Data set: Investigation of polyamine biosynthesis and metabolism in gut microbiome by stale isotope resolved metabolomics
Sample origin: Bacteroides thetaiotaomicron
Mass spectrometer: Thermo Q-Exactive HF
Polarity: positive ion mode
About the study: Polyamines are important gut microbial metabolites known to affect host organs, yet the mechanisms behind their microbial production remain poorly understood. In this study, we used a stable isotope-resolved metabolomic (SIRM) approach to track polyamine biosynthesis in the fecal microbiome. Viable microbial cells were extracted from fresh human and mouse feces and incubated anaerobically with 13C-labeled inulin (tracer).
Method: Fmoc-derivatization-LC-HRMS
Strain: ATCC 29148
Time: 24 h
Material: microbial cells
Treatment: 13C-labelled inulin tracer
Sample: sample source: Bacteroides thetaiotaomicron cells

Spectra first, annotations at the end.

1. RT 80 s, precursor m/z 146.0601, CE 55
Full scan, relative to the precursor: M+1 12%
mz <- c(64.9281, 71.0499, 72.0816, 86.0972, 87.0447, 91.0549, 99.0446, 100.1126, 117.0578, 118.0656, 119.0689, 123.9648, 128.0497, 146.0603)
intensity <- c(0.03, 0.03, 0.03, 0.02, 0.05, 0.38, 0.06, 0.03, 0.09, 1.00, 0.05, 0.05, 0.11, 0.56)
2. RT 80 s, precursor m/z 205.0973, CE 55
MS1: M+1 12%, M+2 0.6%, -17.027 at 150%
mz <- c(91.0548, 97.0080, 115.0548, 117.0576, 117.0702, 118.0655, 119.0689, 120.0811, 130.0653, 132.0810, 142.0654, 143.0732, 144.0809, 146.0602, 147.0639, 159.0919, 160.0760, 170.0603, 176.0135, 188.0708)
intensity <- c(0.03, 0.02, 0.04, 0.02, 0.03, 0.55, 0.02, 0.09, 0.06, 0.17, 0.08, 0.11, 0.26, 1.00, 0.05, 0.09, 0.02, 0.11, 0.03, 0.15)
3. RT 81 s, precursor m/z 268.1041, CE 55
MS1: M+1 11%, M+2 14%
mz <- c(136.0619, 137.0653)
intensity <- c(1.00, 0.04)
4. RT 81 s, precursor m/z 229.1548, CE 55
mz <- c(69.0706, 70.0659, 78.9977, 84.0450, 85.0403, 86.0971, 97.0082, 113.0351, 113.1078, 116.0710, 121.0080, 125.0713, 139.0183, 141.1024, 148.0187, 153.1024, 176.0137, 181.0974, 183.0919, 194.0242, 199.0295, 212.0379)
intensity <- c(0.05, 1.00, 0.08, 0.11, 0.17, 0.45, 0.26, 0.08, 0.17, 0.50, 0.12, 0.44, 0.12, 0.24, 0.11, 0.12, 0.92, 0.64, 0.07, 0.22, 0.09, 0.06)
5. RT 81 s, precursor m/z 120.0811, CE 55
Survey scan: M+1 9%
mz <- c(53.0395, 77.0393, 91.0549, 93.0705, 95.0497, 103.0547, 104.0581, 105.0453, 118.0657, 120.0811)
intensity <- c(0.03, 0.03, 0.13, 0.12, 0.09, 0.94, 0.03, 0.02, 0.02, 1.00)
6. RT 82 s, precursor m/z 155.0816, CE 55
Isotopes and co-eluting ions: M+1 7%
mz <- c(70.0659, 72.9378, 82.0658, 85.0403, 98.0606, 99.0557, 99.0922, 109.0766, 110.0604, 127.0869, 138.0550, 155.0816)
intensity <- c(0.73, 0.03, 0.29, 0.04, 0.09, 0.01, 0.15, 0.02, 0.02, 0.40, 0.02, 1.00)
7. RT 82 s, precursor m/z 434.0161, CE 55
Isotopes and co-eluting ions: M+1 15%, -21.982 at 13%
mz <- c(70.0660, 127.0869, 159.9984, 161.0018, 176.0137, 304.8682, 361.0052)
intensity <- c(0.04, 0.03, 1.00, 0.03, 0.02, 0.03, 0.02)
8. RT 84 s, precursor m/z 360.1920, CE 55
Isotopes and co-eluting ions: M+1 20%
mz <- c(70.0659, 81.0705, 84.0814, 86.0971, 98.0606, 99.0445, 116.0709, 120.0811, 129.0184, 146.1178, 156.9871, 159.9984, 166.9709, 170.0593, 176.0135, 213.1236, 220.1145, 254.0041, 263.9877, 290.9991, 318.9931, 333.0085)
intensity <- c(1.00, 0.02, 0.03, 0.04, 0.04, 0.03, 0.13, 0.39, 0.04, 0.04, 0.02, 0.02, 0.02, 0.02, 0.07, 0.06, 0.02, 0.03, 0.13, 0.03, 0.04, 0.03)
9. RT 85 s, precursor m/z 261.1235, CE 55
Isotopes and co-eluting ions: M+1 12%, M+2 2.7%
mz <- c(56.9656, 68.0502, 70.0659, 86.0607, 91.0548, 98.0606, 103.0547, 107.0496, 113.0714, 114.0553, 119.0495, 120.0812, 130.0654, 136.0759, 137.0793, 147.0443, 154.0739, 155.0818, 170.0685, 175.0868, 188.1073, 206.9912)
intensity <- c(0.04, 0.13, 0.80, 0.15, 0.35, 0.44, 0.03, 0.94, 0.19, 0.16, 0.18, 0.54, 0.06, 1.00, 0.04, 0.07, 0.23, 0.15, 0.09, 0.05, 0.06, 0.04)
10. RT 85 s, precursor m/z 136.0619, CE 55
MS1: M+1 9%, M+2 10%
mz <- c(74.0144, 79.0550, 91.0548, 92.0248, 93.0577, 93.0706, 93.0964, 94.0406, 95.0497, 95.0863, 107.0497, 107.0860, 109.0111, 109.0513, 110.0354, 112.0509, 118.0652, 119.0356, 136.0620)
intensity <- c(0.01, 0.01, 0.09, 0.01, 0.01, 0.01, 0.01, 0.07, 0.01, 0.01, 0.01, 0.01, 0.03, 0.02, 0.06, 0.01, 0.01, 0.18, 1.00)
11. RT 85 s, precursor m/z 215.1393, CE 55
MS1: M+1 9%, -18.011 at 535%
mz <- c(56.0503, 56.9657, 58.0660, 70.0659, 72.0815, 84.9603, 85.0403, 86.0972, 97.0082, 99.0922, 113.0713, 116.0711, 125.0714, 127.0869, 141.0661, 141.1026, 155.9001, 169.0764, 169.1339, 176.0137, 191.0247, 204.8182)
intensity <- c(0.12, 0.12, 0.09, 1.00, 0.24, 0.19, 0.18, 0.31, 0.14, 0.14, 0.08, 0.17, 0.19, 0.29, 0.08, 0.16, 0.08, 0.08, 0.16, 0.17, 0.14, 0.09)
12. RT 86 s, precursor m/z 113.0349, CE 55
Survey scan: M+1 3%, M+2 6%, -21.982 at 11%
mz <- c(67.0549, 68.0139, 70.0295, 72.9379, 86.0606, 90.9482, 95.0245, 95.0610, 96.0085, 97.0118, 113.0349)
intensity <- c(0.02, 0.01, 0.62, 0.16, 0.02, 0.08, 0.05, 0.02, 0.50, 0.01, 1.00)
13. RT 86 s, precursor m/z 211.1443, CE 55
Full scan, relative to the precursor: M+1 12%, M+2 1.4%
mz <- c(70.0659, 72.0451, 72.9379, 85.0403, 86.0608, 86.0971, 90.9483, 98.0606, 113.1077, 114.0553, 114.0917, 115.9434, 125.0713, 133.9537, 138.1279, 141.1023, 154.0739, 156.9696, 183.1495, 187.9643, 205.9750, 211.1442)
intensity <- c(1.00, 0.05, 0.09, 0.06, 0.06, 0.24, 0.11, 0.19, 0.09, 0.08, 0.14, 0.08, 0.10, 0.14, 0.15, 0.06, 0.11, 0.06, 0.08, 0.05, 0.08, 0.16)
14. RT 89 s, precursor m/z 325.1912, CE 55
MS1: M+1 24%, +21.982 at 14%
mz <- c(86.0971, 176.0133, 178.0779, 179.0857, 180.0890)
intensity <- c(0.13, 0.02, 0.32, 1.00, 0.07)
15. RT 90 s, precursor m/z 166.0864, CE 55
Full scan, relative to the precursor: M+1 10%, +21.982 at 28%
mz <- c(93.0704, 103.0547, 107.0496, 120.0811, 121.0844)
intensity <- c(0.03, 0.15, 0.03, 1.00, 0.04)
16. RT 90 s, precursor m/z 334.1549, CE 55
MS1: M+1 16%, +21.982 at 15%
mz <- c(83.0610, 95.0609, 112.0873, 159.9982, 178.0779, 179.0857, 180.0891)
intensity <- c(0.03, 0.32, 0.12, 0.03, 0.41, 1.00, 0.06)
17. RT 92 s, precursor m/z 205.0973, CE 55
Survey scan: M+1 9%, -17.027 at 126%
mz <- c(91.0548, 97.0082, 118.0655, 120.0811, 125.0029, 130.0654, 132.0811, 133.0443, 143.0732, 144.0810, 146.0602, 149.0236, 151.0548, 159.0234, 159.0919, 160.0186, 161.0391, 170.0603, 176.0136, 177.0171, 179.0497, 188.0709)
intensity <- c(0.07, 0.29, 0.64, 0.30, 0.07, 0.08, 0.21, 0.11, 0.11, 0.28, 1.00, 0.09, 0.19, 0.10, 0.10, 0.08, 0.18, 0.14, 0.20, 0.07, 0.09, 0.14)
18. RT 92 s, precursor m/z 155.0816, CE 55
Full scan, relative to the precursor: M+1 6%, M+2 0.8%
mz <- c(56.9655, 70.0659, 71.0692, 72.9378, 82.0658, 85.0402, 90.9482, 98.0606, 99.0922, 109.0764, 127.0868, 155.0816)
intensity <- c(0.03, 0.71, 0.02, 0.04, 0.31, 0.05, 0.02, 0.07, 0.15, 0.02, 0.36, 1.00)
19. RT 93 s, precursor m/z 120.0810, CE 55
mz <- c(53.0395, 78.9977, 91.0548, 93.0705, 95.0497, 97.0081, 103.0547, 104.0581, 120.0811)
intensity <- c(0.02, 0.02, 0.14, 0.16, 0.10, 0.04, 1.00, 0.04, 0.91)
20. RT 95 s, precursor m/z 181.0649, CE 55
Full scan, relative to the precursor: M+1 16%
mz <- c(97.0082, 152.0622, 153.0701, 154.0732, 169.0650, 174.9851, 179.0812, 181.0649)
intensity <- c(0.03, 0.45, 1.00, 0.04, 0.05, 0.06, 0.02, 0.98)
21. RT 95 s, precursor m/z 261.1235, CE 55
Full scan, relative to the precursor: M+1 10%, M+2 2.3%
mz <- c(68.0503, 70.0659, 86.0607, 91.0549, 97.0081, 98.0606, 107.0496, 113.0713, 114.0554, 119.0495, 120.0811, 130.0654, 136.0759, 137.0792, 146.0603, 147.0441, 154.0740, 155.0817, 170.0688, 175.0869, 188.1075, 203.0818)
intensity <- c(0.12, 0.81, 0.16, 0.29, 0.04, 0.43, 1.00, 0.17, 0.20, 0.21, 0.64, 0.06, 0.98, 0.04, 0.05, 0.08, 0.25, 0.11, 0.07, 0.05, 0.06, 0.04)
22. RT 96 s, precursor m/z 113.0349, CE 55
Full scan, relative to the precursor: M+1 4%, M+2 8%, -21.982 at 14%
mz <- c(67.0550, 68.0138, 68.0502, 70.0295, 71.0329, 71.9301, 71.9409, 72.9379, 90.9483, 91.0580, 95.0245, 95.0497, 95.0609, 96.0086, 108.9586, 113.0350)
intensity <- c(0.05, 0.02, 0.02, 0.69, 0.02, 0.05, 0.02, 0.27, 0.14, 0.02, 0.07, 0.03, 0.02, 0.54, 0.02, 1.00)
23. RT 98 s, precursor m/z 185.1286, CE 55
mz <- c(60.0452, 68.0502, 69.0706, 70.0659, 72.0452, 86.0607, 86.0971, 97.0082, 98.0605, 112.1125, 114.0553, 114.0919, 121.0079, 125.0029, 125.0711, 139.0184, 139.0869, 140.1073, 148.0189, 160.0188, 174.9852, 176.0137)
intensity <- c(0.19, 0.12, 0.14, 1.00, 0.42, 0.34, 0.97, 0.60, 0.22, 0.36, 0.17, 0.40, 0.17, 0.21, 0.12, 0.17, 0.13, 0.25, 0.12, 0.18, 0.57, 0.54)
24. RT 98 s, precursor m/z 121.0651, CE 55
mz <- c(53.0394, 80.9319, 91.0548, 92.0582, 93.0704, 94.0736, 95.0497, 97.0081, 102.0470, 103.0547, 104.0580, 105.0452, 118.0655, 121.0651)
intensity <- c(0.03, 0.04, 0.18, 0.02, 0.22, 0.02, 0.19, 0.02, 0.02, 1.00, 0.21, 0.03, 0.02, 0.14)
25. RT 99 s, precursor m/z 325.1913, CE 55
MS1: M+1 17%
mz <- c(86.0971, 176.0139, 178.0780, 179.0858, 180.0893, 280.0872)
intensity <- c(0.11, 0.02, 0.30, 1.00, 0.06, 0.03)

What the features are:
1 (146.0601): Fragments: 128.0497 C9H6N+, 118.0656 C8H8N+, 91.0549 C7H7+. The ion is C9H8NO+. Possibly formed in the source.
2 (205.0973): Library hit: Tryptophan; C11H12N2O2; [M+H]+; NC(Cc1c[nH]c2ccccc12)C(=O)O.
3 (268.1041): C10H13N5O4, seen as [M+H]+; assigned to Adenosine, Nc1ncnc2c1ncn2C1OC(CO)C(O)C1O.
Possible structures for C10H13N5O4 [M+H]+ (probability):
Adenosine, Nc1ncnc2c1ncn2C1OC(CO)C(O)C1O (0.92)
something else (0.08)
4 (229.1548): The ion is C11H21N2O3+.
5 (120.0811): The ion is C8H10N+. Possibly formed in the source.
6 (155.0816): The ion is C7H11N2O2+. Likely class: Carboxylic acids and derivatives.
7 (434.0161): No confident match or formula.
8 (360.1920): Fragments: 213.1236 C10H17N2O3+, 120.0811 C8H10N+, 116.0709 C5H10NO2+, 70.0659 C4H8N+. Ion C19H26N3O4+, likely [M+H]+ of C19H25N3O4; structure open.
Possible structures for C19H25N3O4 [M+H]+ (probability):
Phe-Pro-Pro, NC(Cc1ccccc1)C(=O)N1CCCC1C(=O)N1CCCC1C(=O)O (0.30)
something else (0.70)
9 (261.1235): Characteristic ions: 136.0759 tyrosine immonium, 107.0496 hydroxybenzyl, 70.0659 pyrrolinium (proline/pyrrolidine immonium). Level 3: C14H16N2O3 | [M+H]+ | cyclo(tyrosyl-prolyl) or isomer | Oc1ccc(CC2N=C(O)C3CCCN3C2=O)cc1
10 (136.0619): Peaks explained: 119.0356 C5H3N4+, 94.0406 C4H4N3+. The ion is C5H6N5+.
11 (215.1393): Ion C10H19N2O3+, likely [M+H]+ of C10H18N2O3; structure open.
12 (113.0349): Neutral formula C4H4N2O2 ([M+H]+); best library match Uracil, SMILES O=c1cc[nH]c(=O)[nH]1. A positional isomer or stereoisomer could give the same spectrum.
13 (211.1443): C11H18N2O2, [M+H]+: Cyclo(proline-leucine) or an isomer (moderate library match). CC(C)CC1NC(=O)C2CCCN2C1=O
14 (325.1912): The ion is C20H25N2O2+.
15 (166.0864): C9H11NO2, seen as [M+H]+. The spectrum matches Phenylalanine, NC(Cc1ccccc1)C(=O)O (MSI level 2).
16 (334.1549): Ion C20H20N3O2+, likely [M+H]+ of C20H19N3O2; structure open. Likely class: Fluorenes.
Possible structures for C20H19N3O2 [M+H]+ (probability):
O=C(NCCc1cnc[nH]1)OCC1c2ccccc2-c2ccccc21 (0.30)
something else (0.70)
17 (205.0973): Ion C11H13N2O2+, likely [M+H]+ of C11H12N2O2; structure open.
Possible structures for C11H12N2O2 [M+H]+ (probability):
Tryptophan, NC(Cc1c[nH]c2ccccc12)C(=O)O (0.25)
something else (0.75)
18 (155.0816): [M+H]+ of C7H10N2O2: Cyclo-prolylglycine, O=C1NCC(=O)N2CCCC12, or an isomer much like it. Likely class: Carboxylic acids and derivatives.
Possible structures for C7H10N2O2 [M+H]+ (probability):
Cyclo-prolylglycine, O=C1NCC(=O)N2CCCC12 (0.91)
something else (0.09)
19 (120.0810): The ion is C8H10N+. Possibly formed in the source.
20 (181.0649): The ion is C13H9O+.
21 (261.1235): Marker ions: 136.0759 tyrosine immonium, 107.0496 hydroxybenzyl. C14H16N2O3, [M+H]+: cyclo(tyrosyl-prolyl) or an isomer (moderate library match). C1CC2C(O)=NC(Cc3ccc(O)cc3)C(=O)N2C1
22 (113.0349): Putatively Uracil (C4H4N2O2, [M+H]+): O=c1cc[nH]c(=O)[nH]1
23 (185.1286): The ion is C9H17N2O2+. Likely class: Carboxylic acids and derivatives.
Possible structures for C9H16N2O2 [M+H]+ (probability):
3-methyl-6-(2-methylpropyl)piperazine-2,5-dione, CC(C)CC1NC(=O)C(C)NC1=O (0.18)
something else (0.82)
24 (121.0651): The ion is C8H9O+.
25 (325.1913): The ion is C20H25N2O2+.
